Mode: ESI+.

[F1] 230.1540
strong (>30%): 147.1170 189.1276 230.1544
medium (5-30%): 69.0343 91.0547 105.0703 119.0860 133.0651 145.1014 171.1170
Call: Composition C15H20NO+; not identified further. Confidence 0.98. Collision energy 27.5.
Fragment ions: 230.1544 = C15H20NO+ (precursor); 189.1276 = C13H17O+ (loss of C2H3N); 171.1170 = C13H15+ (loss of C2H5NO); 147.1170 = C11H15+ (loss of C4H5NO); 145.1014 = C11H13+ (loss of C4H7NO); 133.0651 = C9H9O+ (loss of C6H11N); 119.0860 = C9H11+; 105.0703 = C8H9+; 91.0547 = C7H7+; 69.0343 = C4H5O+

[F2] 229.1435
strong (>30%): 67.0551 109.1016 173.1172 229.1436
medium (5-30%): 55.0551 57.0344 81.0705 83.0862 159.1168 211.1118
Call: C12H21O4+; most likely C12H20O4 as [M+H]+. No structure assigned. Confidence 0.92. Collision energy 27.5.
Fragment ions: 229.1436 = C12H21O4+ (precursor); 173.1172 = C9H17O3+ (loss of C3H4O); 109.1016 = C8H13+; 83.0862 = C6H11+; 81.0705 = C6H9+; 67.0551 = C5H7+; 57.0344 = C3H5O+; 55.0551 = C4H7+

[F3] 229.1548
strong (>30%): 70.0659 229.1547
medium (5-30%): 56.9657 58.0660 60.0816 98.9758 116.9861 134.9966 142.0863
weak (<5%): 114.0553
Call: Composition C11H21N2O3+; not identified further. Likely class: Carboxylic acids and derivatives. Confidence 1.00. Collision energy 27.5.
Fragment ions: 229.1547 = C11H21N2O3+ (precursor); 142.0863 = C7H12NO2+ (loss of C4H9NO); 114.0553 = C5H8NO2+; 70.0659 = C4H8N+; 60.0816 = C3H10N+; 58.0660 = C3H8N+
Possible structures for C11H20N2O3 [M]+ (probability): Tmap, CC(C(=O)N1CCCC1C(=O)[O-])[N+](C)(C)C, p=30%; not listed, p=70%

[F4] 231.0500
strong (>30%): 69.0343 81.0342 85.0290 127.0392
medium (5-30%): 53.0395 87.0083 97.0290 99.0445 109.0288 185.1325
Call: Composition C9H11O7+; not identified further. Confidence 0.99. Collision energy 27.5.
Fragment ions: 127.0392 = C6H7O3+; 109.0288 = C6H5O2+; 99.0445 = C5H7O2+; 97.0290 = C5H5O2+; 87.0083 = C3H3O3+; 85.0290 = C4H5O2+; 81.0342 = C5H5O+; 69.0343 = C4H5O+; 53.0395 = C4H5+
Possible structures (probability): O=C(O)CC(=O)OCC1OC(O)C(O)C(O)C1O as [M+H-2H2O]+, p=44%; O=C1CC(=O)OC2C(O)C(O)OC(CO1)C2O as [M+H-H2O]+, p=5%; not listed, p=51%

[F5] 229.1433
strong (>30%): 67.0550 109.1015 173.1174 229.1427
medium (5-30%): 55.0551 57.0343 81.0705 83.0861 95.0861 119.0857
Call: C12H21O4+; most likely C12H20O4 as [M+H]+. No structure assigned. Confidence 0.95. Collision energy 27.5.
Fragment ions: 229.1427 = C12H21O4+ (precursor); 173.1174 = C9H17O3+ (loss of C3H4O); 119.0857 = C9H11+; 109.1015 = C8H13+; 95.0861 = C7H11+; 83.0861 = C6H11+; 81.0705 = C6H9+; 67.0550 = C5H7+; 57.0343 = C3H5O+; 55.0551 = C4H7+

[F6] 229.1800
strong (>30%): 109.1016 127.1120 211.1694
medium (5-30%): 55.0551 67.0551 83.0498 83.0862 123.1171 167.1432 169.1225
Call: Composition C13H25O3+; not identified further. Confidence 0.98. Collision energy 27.5.
Fragment ions: 211.1694 = C13H23O2+ (loss of H2O); 169.1225 = C10H17O2+ (loss of C3H8O); 167.1432 = C11H19O+ (loss of C2H6O2); 127.1120 = C8H15O+; 123.1171 = C9H15+; 109.1016 = C8H13+; 83.0862 = C6H11+; 83.0498 = C5H7O+; 67.0551 = C5H7+; 55.0551 = C4H7+

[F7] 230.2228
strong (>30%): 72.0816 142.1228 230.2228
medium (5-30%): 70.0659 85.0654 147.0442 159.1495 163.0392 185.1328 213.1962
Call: C12H28N3O+; most likely C12H27N3O as [M+H]+. No structure assigned. Confidence 0.97. Collision energy 27.5.
Fragment ions: 230.2228 = C12H28N3O+ (precursor); 213.1962 = C12H25N2O+ (loss of NH3); 159.1495 = C8H19N2O+ (loss of C4H9N); 142.1228 = C8H16NO+ (loss of C4H12N2); 85.0654 = C5H9O+; 72.0816 = C4H10N+; 70.0659 = C4H8N+
Possible structures for C12H27N3O [M+H]+ (probability): CCCCC(=O)NCCCNCCCCN (in silico), p=11%; CC(C)CC(=O)NCCCNCCCCN (in silico), p=3%; not listed, p=86%

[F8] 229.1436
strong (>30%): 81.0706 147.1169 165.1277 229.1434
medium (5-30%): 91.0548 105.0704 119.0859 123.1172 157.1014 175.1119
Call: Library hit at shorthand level: FA 12:2;O2 | C12H20O4 | [M+H]+. (fatty acid). Collision energy 27.5.
Fragment ions: 229.1434 = C12H21O4+ (precursor); 175.1119 = C12H15O+ (loss of 3 H2O); 165.1277 = C11H17O+ (loss of CH2O2 + H2O); 157.1014 = C12H13+ (loss of H8O4); 147.1169 = C11H15+ (loss of CH6O4); 123.1172 = C9H15+; 119.0859 = C9H11+; 105.0704 = C8H9+; 91.0548 = C7H7+; 81.0706 = C6H9+

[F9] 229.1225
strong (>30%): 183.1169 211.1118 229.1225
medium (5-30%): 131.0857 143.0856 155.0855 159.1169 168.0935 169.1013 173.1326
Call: Composition C15H17O2+; not identified further. Confidence 1.00. Collision energy 27.5.
Fragment ions: 229.1225 = C15H17O2+ (precursor); 211.1118 = C15H15O+ (loss of H2O); 183.1169 = C14H15+ (loss of CH2O2); 173.1326 = C13H17+ (loss of C2O2); 169.1013 = C13H13+ (loss of C2H4O2); 168.0935 = C13H12+•; 159.1169 = C12H15+ (loss of C3H2O2); 155.0855 = C12H11+ (loss of C3H6O2); 143.0856 = C11H11+ (loss of C4H6O2); 131.0857 = C10H11+ (loss of C5H6O2)

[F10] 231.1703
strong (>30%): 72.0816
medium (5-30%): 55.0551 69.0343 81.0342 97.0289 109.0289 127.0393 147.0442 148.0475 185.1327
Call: C11H23N2O3+; most likely C11H22N2O3 as [M+H]+. No structure assigned. Likely class: Carboxylic acids and derivatives. Confidence 1.00. Collision energy 27.5.
Fragment ions: 127.0393 = C6H7O3+; 109.0289 = C6H5O2+; 97.0289 = C5H5O2+; 81.0342 = C5H5O+; 72.0816 = C4H10N+; 69.0343 = C4H5O+; 55.0551 = C4H7+
Possible structures for C11H22N2O3 [M+H]+ (probability): ValylIsoleucine, CCC(C)C(NC(=O)C(N)C(C)C)C(=O)O, p=8%; Valylleucine, CC(C)CC(NC(=O)C(N)C(C)C)C(=O)O, p=8%; not listed, p=84%

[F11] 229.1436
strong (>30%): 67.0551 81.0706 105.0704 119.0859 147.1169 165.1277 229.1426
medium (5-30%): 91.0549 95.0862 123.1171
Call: C12H20O4, seen as [M+H]+: FA 12:2;O2. The places of the oxygens and of any double bond are not determined. Compound class: fatty acid. Collision energy 27.5.
Fragment ions: 229.1426 = C12H21O4+ (precursor); 165.1277 = C11H17O+ (loss of CH2O2 + H2O); 147.1169 = C11H15+ (loss of CH6O4); 123.1171 = C9H15+; 119.0859 = C9H11+; 105.0704 = C8H9+; 95.0862 = C7H11+; 91.0549 = C7H7+; 81.0706 = C6H9+; 67.0551 = C5H7+

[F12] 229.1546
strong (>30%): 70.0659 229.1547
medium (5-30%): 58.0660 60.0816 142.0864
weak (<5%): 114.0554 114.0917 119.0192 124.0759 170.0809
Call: Composition C11H21N2O3+; not identified further. Likely class: Carboxylic acids and derivatives. Confidence 1.00. Collision energy 27.5.
Fragment ions: 229.1547 = C11H21N2O3+ (precursor); 170.0809 = C8H12NO3+ (loss of C3H9N); 142.0864 = C7H12NO2+ (loss of C4H9NO); 124.0759 = C7H10NO+; 114.0917 = C6H12NO+; 114.0554 = C5H8NO2+; 70.0659 = C4H8N+; 60.0816 = C3H10N+; 58.0660 = C3H8N+
Possible structures for C11H20N2O3 [M]+ (probability): Tmap, CC(C(=O)N1CCCC1C(=O)[O-])[N+](C)(C)C, p=30%; not listed, p=70%

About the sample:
Study organism: Solidago canadensis
Acquired on: Q Exactive
Dataset: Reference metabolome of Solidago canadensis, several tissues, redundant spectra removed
